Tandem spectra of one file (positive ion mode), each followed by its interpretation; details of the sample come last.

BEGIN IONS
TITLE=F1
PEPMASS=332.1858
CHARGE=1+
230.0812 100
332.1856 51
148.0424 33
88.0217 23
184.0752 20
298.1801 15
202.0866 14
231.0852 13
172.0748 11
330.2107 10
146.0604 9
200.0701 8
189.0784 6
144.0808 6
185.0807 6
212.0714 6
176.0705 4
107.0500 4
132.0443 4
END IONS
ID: Ion formula C19H26NO4+; adduct and structure open. Estimated probability 0.99. Eluted at 8.9 min.
Peak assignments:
m/z 107.0500 C7H7O+
m/z 132.0443 C8H6NO+
m/z 144.0808 C10H10N+ (loss of C9H16O4)
m/z 146.0604 C9H8NO+ (loss of C10H18O3)
m/z 172.0748 C11H10NO+ (loss of C8H16O3)
m/z 176.0705 C10H10NO2+ (loss of C9H16O2)
m/z 184.0752 C12H10NO+ (loss of C7H16O3)
m/z 200.0701 C12H10NO2+ (loss of C7H16O2)
m/z 202.0866 C12H12NO2+ (loss of C7H14O2)
m/z 230.0812 C13H12NO3+ (loss of C6H14O)
m/z 332.1856 precursor

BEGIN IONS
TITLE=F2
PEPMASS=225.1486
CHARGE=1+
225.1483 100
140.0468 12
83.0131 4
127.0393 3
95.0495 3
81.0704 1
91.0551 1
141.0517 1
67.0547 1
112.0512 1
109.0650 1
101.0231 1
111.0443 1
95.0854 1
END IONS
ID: C13H21O3+; most likely C13H20O3 as [M+H]+. No structure assigned. Class: Pyrans. Estimated probability 0.98. Eluted at 9.0 min.
Possible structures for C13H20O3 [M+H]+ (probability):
Violapyrone I, CCCCCCCc1cc(O)c(C)c(=O)o1, p=13%
Violapyrone B, Cc1c(O)cc(CCCCC(C)C)oc1=O, p=8%
not listed, p=79%
Peak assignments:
m/z 67.0547 C5H7+ (loss of C8H14O3)
m/z 81.0704 C6H9+ (loss of C7H12O3)
m/z 83.0131 C4H3O2+ (loss of C9H18O)
m/z 91.0551 C7H7+ (loss of C6H14O3)
m/z 95.0495 C6H7O+ (loss of C7H14O2)
m/z 95.0854 C7H11+ (loss of C6H10O3)
m/z 101.0231 C4H5O3+ (loss of C9H16)
m/z 109.0650 C7H9O+ (loss of C6H12O2)
m/z 111.0443 C6H7O2+ (loss of C7H14O)
m/z 127.0393 C6H7O3+ (loss of C7H14)
m/z 140.0468 C7H8O3+•
m/z 225.1483 precursor

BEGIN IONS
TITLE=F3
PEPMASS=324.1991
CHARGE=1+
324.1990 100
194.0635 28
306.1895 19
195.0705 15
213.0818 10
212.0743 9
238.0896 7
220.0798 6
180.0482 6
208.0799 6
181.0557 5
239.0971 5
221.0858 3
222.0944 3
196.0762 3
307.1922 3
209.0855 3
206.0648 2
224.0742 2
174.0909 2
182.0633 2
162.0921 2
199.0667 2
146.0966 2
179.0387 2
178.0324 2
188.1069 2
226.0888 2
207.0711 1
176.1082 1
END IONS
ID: Ion formula probably C18H30NO2S+. Estimated probability 0.72. Eluted at 9.1 min.
Peak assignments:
m/z 146.0966 C10H12N+ (loss of C8H18O2S)
m/z 162.0921 C10H12NO+ (loss of C8H18OS)
m/z 174.0909 C11H12NO+ (loss of C7H18OS)
m/z 178.0324 C9H8NOS+ (loss of C9H22O)
m/z 180.0482 C9H10NOS+ (loss of C9H20O)
m/z 181.0557 C9H11NOS+•
m/z 182.0633 C9H12NOS+ (loss of C9H18O)
m/z 188.1069 C12H14NO+ (loss of C6H16OS)
m/z 194.0635 C10H12NOS+ (loss of C8H18O)
m/z 195.0705 C10H13NOS+•
m/z 212.0743 C10H14NO2S+ (loss of C8H16)
m/z 213.0818 C10H15NO2S+•
m/z 221.0858 C12H15NOS+•
m/z 222.0944 C12H16NOS+ (loss of C6H14O)
m/z 224.0742 C11H14NO2S+ (loss of C7H16)
m/z 226.0888 C11H16NO2S+ (loss of C7H14)
m/z 238.0896 C12H16NO2S+ (loss of C6H14)
m/z 239.0971 C12H17NO2S+•
m/z 306.1895 C18H28NOS+ (loss of H2O)
m/z 324.1990 precursor

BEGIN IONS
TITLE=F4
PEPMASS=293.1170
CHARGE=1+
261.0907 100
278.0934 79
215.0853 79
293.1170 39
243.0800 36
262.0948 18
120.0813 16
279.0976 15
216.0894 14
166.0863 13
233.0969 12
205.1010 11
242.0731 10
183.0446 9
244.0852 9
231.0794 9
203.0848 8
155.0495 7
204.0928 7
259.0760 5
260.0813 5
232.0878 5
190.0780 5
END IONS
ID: Formula only (level 4): ion C19H17O3+; adduct uncertain. Eluted at 9.2 min.
Peak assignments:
m/z 155.0495 C11H7O+ (loss of C8H10O2)
m/z 183.0446 C12H7O2+ (loss of C7H10O)
m/z 203.0848 C16H11+ (loss of C3H6O3)
m/z 205.1010 C16H13+ (loss of C3H4O3)
m/z 215.0853 C17H11+ (loss of C2H6O3)
m/z 231.0794 C17H11O+ (loss of C2H6O2)
m/z 242.0731 C18H10O+•
m/z 243.0800 C18H11O+ (loss of CH6O2)
m/z 259.0760 C18H11O2+ (loss of CH6O)
m/z 261.0907 C18H13O2+ (loss of CH4O)
m/z 278.0934 C18H14O3+•
m/z 293.1170 precursor

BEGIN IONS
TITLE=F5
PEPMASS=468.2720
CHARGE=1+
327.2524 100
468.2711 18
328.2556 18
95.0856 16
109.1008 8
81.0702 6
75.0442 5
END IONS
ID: Ion formula C21H43NO8P+; adduct and structure open. Estimated probability 1.00. Eluted at 9.3 min.
Peak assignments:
m/z 75.0442 C3H7O2+
m/z 81.0702 C6H9+
m/z 95.0856 C7H11+
m/z 109.1008 C8H13+
m/z 327.2524 C19H35O4+ (loss of C2H8NO4P)
m/z 468.2711 precursor

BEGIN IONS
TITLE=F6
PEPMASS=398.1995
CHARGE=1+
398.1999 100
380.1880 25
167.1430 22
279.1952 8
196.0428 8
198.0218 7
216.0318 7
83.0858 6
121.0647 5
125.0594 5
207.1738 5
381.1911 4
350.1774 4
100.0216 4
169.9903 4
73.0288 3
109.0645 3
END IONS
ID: Level 4: C20H32NO5S+. Eluted at 9.4 min.
Peak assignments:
m/z 73.0288 C3H5O2+
m/z 83.0858 C6H11+
m/z 100.0216 C4H6NS+
m/z 109.0645 C7H9O+
m/z 121.0647 C8H9O+
m/z 125.0594 C7H9O2+
m/z 167.1430 C11H19O+
m/z 169.9903 C6H4NO3S+
m/z 196.0428 C9H10NO2S+
m/z 198.0218 C8H8NO3S+
m/z 207.1738 C14H23O+ (loss of C6H9NO4S)
m/z 216.0318 C8H10NO4S+ (loss of C12H22O)
m/z 279.1952 C17H27O3+ (loss of C3H5NO2S)
m/z 350.1774 C19H28NO3S+ (loss of CH4O2)
m/z 380.1880 C20H30NO4S+ (loss of H2O)
m/z 398.1999 precursor

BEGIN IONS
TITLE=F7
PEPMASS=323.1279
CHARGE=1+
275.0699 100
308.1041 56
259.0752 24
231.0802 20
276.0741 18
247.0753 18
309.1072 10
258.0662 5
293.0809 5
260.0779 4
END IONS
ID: C20H19O4+; most likely C20H18O4 as [M+H]+. No structure assigned. Estimated probability 1.00. Eluted at 9.4 min.
Possible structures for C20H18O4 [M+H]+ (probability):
4''-Deoxyterphenyllin, COc1cc(-c2ccccc2)c(OC)c(O)c1-c1ccc(O)cc1, p=7%
2,5-dimethoxy-3,6-diphenylbenzene-1,4-diol, COc1c(O)c(-c2ccccc2)c(OC)c(O)c1-c1ccccc1, p=7%
4,6-dimethoxy-2,5-diphenylbenzene-1,3-diol, COc1c(O)c(-c2ccccc2)c(O)c(OC)c1-c1ccccc1, p=7%
3-(4-hydroxyphenyl)-2,5-dimethoxy-6-phenylphenol, COc1cc(-c2ccc(O)cc2)c(OC)c(O)c1-c1ccccc1, p=6%
not listed, p=73%
Peak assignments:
m/z 231.0802 C17H11O+ (loss of C3H8O3)
m/z 247.0753 C17H11O2+ (loss of C3H8O2)
m/z 259.0752 C18H11O2+ (loss of C2H8O2)
m/z 275.0699 C18H11O3+ (loss of C2H8O)
m/z 293.0809 C18H13O4+ (loss of C2H6)
m/z 308.1041 C19H16O4+•

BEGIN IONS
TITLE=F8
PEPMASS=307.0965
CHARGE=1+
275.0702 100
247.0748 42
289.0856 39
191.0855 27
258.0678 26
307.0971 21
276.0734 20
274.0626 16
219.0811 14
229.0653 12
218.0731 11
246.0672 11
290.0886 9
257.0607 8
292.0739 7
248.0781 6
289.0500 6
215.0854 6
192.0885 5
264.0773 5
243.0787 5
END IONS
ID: Ion formula C19H15O4+; adduct and structure open. Estimated probability 1.00. Eluted at 9.5 min.
Peak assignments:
m/z 191.0855 C15H11+ (loss of C4H4O4)
m/z 215.0854 C17H11+ (loss of C2H4O4)
m/z 218.0731 C16H10O+•
m/z 219.0811 C16H11O+ (loss of C3H4O3)
m/z 229.0653 C17H9O+ (loss of C2H6O3)
m/z 246.0672 C17H10O2+•
m/z 247.0748 C17H11O2+ (loss of C2H4O2)
m/z 258.0678 C18H10O2+•
m/z 274.0626 C18H10O3+•
m/z 275.0702 C18H11O3+ (loss of CH4O)
m/z 289.0856 C19H13O3+ (loss of H2O)
m/z 307.0971 precursor

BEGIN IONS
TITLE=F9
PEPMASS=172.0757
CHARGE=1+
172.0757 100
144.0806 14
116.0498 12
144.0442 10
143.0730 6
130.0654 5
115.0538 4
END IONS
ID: Ion formula C11H10NO+; adduct and structure open. Estimated probability 0.99. Eluted at 9.6 min.
Peak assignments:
m/z 115.0538 C9H7+ (loss of C2H3NO)
m/z 116.0498 C8H6N+ (loss of C3H4O)
m/z 130.0654 C9H8N+ (loss of C2H2O)
m/z 143.0730 C10H9N+•
m/z 144.0442 C9H6NO+ (loss of C2H4)
m/z 144.0806 C10H10N+ (loss of CO)
m/z 172.0757 precursor

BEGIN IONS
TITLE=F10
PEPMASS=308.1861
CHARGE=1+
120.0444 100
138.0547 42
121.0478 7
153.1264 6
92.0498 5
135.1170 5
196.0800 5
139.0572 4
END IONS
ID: C17H26NO4+; most likely C17H25NO4 as [M+H]+. No structure assigned. Estimated probability 0.98. Eluted at 9.7 min.
Possible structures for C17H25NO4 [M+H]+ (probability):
O=C(CCCCCCCCCO)Nc1ccccc1C(=O)O (in silico), p=15%
not listed, p=85%
Peak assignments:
m/z 92.0498 C6H6N+
m/z 120.0444 C7H6NO+ (loss of C10H20O3)
m/z 135.1170 C10H15+ (loss of C7H11NO4)
m/z 138.0547 C7H8NO2+ (loss of C10H18O2)
m/z 153.1264 C10H17O+ (loss of C7H9NO3)

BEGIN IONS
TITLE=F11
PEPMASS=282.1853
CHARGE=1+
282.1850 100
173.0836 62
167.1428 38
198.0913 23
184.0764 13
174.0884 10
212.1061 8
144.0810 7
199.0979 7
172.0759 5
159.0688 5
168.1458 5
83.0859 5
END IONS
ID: C19H24NO+; most likely C19H23NO as [M+H]+. No structure assigned. Class: Quinolines and derivatives. Estimated probability 0.82. Eluted at 9.8 min.
Possible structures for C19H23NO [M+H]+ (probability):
CCCC=CCC=CCc1[nH]c2ccccc2c(=O)c1C (in silico), p=11%
not listed, p=89%
Peak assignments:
m/z 83.0859 C6H11+ (loss of C13H13NO)
m/z 144.0810 C10H10N+ (loss of C9H14O)
m/z 167.1428 C11H19O+ (loss of C8H5N)
m/z 172.0759 C11H10NO+ (loss of C8H14)
m/z 173.0836 C11H11NO+•
m/z 184.0764 C12H10NO+ (loss of C7H14)
m/z 198.0913 C13H12NO+ (loss of C6H12)
m/z 212.1061 C14H14NO+ (loss of C5H10)
m/z 282.1850 precursor

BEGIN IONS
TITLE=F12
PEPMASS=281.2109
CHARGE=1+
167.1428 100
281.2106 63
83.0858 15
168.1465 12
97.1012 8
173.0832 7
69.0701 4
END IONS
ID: Ion formula probably C17H29O3+. Estimated probability 0.81. Eluted at 9.8 min.
Peak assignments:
m/z 69.0701 C5H9+
m/z 83.0858 C6H11+ (loss of C11H18O3)
m/z 97.1012 C7H13+ (loss of C10H16O3)
m/z 167.1428 C11H19O+ (loss of C6H10O2)
m/z 281.2106 precursor

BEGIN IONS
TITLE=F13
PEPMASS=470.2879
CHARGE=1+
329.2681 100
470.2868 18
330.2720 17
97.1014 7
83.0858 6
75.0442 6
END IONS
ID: Ion formula C21H45NO8P+; adduct and structure open. Estimated probability 0.96. Eluted at 10.0 min.
Peak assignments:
m/z 75.0442 C3H7O2+
m/z 83.0858 C6H11+
m/z 97.1014 C7H13+
m/z 329.2681 C19H37O4+ (loss of C2H8NO4P)
m/z 470.2868 precursor

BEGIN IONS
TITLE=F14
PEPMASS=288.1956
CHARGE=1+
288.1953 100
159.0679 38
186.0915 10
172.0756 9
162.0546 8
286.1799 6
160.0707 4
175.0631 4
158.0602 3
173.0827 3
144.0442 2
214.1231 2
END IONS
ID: Ion formula C18H26NO2+; adduct and structure open. Estimated probability 1.00. Eluted at 10.1 min.
Peak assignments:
m/z 144.0442 C9H6NO+ (loss of C9H20O)
m/z 158.0602 C10H8NO+ (loss of C8H18O)
m/z 159.0679 C10H9NO+•
m/z 162.0546 C9H8NO2+ (loss of C9H18)
m/z 172.0756 C11H10NO+ (loss of C7H16O)
m/z 186.0915 C12H12NO+ (loss of C6H14O)
m/z 214.1231 C14H16NO+ (loss of C4H10O)
m/z 288.1953 precursor

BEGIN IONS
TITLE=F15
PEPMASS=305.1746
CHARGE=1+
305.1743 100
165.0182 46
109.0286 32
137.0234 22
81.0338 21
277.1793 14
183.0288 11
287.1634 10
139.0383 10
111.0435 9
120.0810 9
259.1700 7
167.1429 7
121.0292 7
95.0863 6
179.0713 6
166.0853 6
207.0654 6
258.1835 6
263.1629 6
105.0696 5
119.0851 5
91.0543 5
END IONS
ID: Precursor ion composition C18H25O4+; no structure assigned. Eluted at 10.1 min.
Peak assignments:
m/z 81.0338 C5H5O+
m/z 91.0543 C7H7+
m/z 95.0863 C7H11+
m/z 105.0696 C8H9+
m/z 109.0286 C6H5O2+ (loss of C12H20O2)
m/z 111.0435 C6H7O2+ (loss of C12H18O2)
m/z 119.0851 C9H11+ (loss of C9H14O4)
m/z 121.0292 C7H5O2+ (loss of C11H20O2)
m/z 137.0234 C7H5O3+ (loss of C11H20O)
m/z 139.0383 C7H7O3+ (loss of C11H18O)
m/z 165.0182 C8H5O4+ (loss of C10H20)
m/z 167.1429 C11H19O+ (loss of C7H6O3)
m/z 207.0654 C11H11O4+ (loss of C7H14)
m/z 259.1700 C17H23O2+ (loss of CH2O2)
m/z 277.1793 C17H25O3+ (loss of CO)
m/z 287.1634 C18H23O3+ (loss of H2O)
m/z 305.1743 precursor

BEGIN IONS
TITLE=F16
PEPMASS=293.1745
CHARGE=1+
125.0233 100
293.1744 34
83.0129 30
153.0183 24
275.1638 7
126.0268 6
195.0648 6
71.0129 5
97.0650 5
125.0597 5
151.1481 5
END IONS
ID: Ion formula C17H25O4+; adduct and structure open. Estimated probability 0.99. Eluted at 10.3 min.
Peak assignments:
m/z 71.0129 C3H3O2+
m/z 83.0129 C4H3O2+
m/z 97.0650 C6H9O+ (loss of C11H16O3)
m/z 125.0233 C6H5O3+ (loss of C11H20O)
m/z 125.0597 C7H9O2+ (loss of C10H16O2)
m/z 151.1481 C11H19+ (loss of C6H6O4)
m/z 153.0183 C7H5O4+ (loss of C10H20)
m/z 195.0648 C10H11O4+ (loss of C7H14)
m/z 275.1638 C17H23O3+ (loss of H2O)
m/z 293.1744 precursor

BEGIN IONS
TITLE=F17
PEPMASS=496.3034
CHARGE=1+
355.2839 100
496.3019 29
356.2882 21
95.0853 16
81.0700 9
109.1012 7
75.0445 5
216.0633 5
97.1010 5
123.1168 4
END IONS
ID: Ion formula C23H47NO8P+; adduct and structure open. Class: Glycerophospholipids. Estimated probability 1.00. Eluted at 10.4 min.
Peak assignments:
m/z 75.0445 C3H7O2+
m/z 81.0700 C6H9+
m/z 95.0853 C7H11+
m/z 97.1010 C7H13+
m/z 109.1012 C8H13+
m/z 123.1168 C9H15+
m/z 216.0633 C5H15NO6P+
m/z 355.2839 C21H39O4+ (loss of C2H8NO4P)
m/z 496.3019 precursor

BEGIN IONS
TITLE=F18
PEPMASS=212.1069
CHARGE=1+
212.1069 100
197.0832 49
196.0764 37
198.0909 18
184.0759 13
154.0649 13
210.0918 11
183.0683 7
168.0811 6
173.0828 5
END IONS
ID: Ion formula C14H14NO+; adduct and structure open. Estimated probability 1.00. Eluted at 10.5 min.
Peak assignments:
m/z 154.0649 C11H8N+ (loss of C3H6O)
m/z 168.0811 C12H10N+ (loss of C2H4O)
m/z 183.0683 C12H9NO+•
m/z 184.0759 C12H10NO+ (loss of C2H4)
m/z 196.0764 C13H10NO+ (loss of CH4)
m/z 197.0832 C13H11NO+•
m/z 198.0909 C13H12NO+ (loss of CH2)
m/z 212.1069 precursor

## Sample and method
Source: Burkholderia
Mass spectrometer: impact
Time: 24 h
Medium: LB
Strain: Burkholderia multivorans CF-1
Extract: ethyl acetate
Project: Burkholderia trimethoprim LB
MassIVE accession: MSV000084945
